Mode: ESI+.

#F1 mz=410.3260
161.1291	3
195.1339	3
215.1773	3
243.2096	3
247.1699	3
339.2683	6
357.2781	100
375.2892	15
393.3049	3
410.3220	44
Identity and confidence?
[M+NH4]+ of C24H40O4: ChenoDeoxyCholic acid, CC(CCC(=O)O)C1CCC2C3C(O)CC4CC(O)CCC4(C)C3CCC12C, or an isomer much like it. Class: Steroids and steroid derivatives. Confidence 0.96. Retention 38 s.
Peaks: 410.3220 C24H44NO4+ precursor | 375.2892 C24H39O3+ loss of H2O + NH3 | 357.2781 C24H37O2+ loss of 2 H2O + NH3 | 339.2683 C24H35O+ loss of H9NO3
Chance of each structure for C24H40O4 [M+NH4]+: 0.30 Deoxycholic acid, CC(CCC(=O)O)C1CCC2C3CCC4CC(O)CCC4(C)C3CC(O)C12C | 0.11 ChenoDeoxyCholic acid, CC(CCC(=O)O)C1CCC2C3C(O)CC4CC(O)CCC4(C)C3CCC12C | 0.09 Hyodeoxycholic acid, CC(CCC(=O)O)C1CCC2C3CC(O)C4CC(O)CCC4(C)C3CCC12C | 0.05 11beta,12beta-Dihydroxy-5beta-cholan-24-oic Acid, CC(CCC(=O)O)C1CCC2C3CCC4CCCCC4(C)C3C(O)C(O)C12C | 0.05 CC(CCC(=O)O)C1CCC2C3CCC4CC(O)CCC4(C)C3C(O)CC12C | 0.40 other

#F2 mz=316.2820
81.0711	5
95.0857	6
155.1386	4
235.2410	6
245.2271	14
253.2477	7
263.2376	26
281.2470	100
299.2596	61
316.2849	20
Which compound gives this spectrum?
Likely formula C18H34O3 ([M+NH4]+, ion C18H38NO3+). Class: Fatty Acyls. Confidence 0.98. Retention 68 s.
Peaks: 316.2849 C18H38NO3+ precursor | 299.2596 C18H35O3+ loss of NH3 | 281.2470 C18H33O2+ loss of H2O + NH3 | 263.2376 C18H31O+ loss of 2 H2O + NH3 | 245.2271 C18H29+ loss of H9NO3 | 235.2410 C17H31+ loss of CH7NO3 | 95.0857 C7H11+
Chance of each structure for C18H34O3 [M+NH4]+: 0.19 10-Oxooctadecanoic acid, CCCCCCCCC(=O)CCCCCCCCC(=O)O | 0.13 FA 18:1+1O, CCCCCCCCC1OC1CCCCCCCC(=O)O | 0.10 9-Oxooctadecanoic acid, CCCCCCCCCC(=O)CCCCCCCC(=O)O | 0.03 8-oxo-octadecanoic acid, CCCCCCCCCCC(=O)CCCCCCC(=O)O | 0.03 12-Oxooctadecanoic acid, CCCCCCC(=O)CCCCCCCCCCC(=O)O | 0.52 other

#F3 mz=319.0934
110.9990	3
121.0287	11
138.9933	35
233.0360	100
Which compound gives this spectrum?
The ion is C15H20KO5+. This ion alone may not settle the call. Confidence 0.93. Retention 31 s.
Peaks: 233.0360 C14H10KO+ loss of CH10O4 | 121.0287 C7H5O2+

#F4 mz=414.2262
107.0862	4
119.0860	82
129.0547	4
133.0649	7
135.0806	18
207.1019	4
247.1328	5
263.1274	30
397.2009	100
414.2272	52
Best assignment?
The ion is C24H32NO5+. Confidence 0.99. Retention 55 s.
Peaks: 414.2272 C24H32NO5+ precursor | 397.2009 C24H29O5+ loss of NH3 | 263.1274 C15H19O4+ | 247.1328 C15H19O3+ | 207.1019 C12H15O3+ | 135.0806 C9H11O+ | 133.0649 C9H9O+ | 129.0547 C6H9O3+ | 119.0860 C9H11+ | 107.0862 C8H11+

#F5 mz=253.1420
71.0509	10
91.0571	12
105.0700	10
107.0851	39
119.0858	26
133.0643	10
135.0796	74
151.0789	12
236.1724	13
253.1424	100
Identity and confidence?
Likely formula C14H20O4 ([M+H]+, ion C14H21O4+). Confidence 0.91. Retention 30 s.
Peaks: 253.1424 C14H21O4+ precursor | 135.0796 C9H11O+ | 133.0643 C9H9O+ | 119.0858 C9H11+ | 107.0851 C8H11+ | 105.0700 C8H9+
Chance of each structure for C14H20O4 [M+H]+: 0.40 Cc1ccc(C2OCC(CO)(CO)CO2)cc1C | 0.60 other

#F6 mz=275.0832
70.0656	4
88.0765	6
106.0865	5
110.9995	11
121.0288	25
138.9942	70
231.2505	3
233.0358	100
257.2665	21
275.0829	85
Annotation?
Likely formula C16H15ClO2 ([M+H]+, ion C16H16ClO2+). Class: Benzene and substituted derivatives. Confidence 0.99. Retention 71 s.
Peaks: 275.0829 C16H16ClO2+ precursor | 233.0358 C13H10ClO2+ loss of C3H6 | 138.9942 C7H4ClO+ | 121.0288 C7H5O2+ | 110.9995 C6H4Cl+
Chance of each structure for C16H15ClO2 [M+H]+: 0.30 (4-chlorophenyl)-(4-propan-2-yloxyphenyl)methanone, CC(C)Oc1ccc(C(=O)c2ccc(Cl)cc2)cc1 | 0.24 (3-chlorophenyl)-(4-propan-2-yloxyphenyl)methanone, CC(C)Oc1ccc(C(=O)c2cccc(Cl)c2)cc1 | 0.12 (2-chlorophenyl)-(4-propan-2-yloxyphenyl)methanone, CC(C)Oc1ccc(C(=O)c2ccccc2Cl)cc1 | 0.34 other

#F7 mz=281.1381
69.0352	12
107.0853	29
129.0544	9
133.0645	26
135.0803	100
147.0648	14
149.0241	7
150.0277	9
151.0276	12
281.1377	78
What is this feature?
The ion is C15H21O5+. Confidence 0.99. Retention 43 s.
Peaks: 281.1377 C15H21O5+ precursor | 149.0241 C8H5O3+ | 147.0648 C6H11O4+ | 135.0803 C9H11O+ | 133.0645 C9H9O+ | 129.0544 C6H9O3+ | 107.0853 C8H11+

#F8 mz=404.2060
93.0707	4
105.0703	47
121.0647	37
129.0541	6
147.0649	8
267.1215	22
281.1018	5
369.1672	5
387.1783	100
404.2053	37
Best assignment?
Likely formula C22H26O6 ([M+NH4]+, ion C22H30NO6+). Confidence 0.99. Retention 28 s.
Peaks: 404.2053 C22H30NO6+ precursor | 387.1783 C22H27O6+ loss of NH3 | 369.1672 C22H25O5+ loss of H2O + NH3 | 281.1018 C14H17O6+ | 267.1215 C14H19O5+ | 147.0649 C6H11O4+ | 129.0541 C6H9O3+ | 121.0647 C8H9O+ | 105.0703 C8H9+ | 93.0707 C7H9+
Chance of each structure for C22H26O6 [M+NH4]+: 0.47 Cc1ccc(C2OC3COC(c4ccc(C)cc4)OC3C(C(O)CO)O2)cc1 | 0.06 Cc1cccc(C2OC3COC(c4cccc(C)c4)OC3C(C(O)CO)O2)c1 | 0.05 Cc1ccccc1C1OC2COC(c3ccccc3C)OC2C(C(O)CO)O1 | 0.04 Cc1ccc(C2OCC(C3OC(c4ccc(C)cc4)OC3C(O)CO)O2)cc1 | 0.38 other

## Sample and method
Organism: Homo sapiens
Clinical group: fatty liver disease (NAFLD)
Treatment: subcutaneous leptin
Time: 12 months
Method: positive mode QTOF
Material: serum
Title: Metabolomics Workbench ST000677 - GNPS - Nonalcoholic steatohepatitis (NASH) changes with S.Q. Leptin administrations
